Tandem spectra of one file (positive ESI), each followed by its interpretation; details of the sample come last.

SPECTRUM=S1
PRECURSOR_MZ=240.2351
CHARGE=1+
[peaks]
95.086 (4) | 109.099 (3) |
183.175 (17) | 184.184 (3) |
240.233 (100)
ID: The ion is C15H30NO+. RT 5.9 min.
Peak formulas, by exact mass: 95.086 C7H11+; 109.099 C8H13+; 183.175 C12H23O+ (C3H7N lost); 240.233 C15H30NO+ (precursor)

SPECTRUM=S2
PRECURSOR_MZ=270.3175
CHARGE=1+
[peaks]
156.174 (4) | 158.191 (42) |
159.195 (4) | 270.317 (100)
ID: The ion is C18H40N+. Class: Organonitrogen compounds. RT 7.0 min.
Peak formulas, by exact mass: 156.174 C10H22N+; 158.191 C10H24N+; 270.317 C18H40N+ (precursor)
Ranked candidates for C18H40N [M]+: Dimethyldioctylammonium, CCCCCCCC[N+](C)(C)CCCCCCCC: 47%; none of these: 53%

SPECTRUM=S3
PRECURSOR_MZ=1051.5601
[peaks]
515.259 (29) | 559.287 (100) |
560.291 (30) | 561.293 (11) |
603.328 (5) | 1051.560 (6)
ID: No annotation. RT 9.4 min.

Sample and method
Source given for the study: Homo sapiens
Acquired on: maXis
Sample: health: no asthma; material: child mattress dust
Project: Mattress Dust
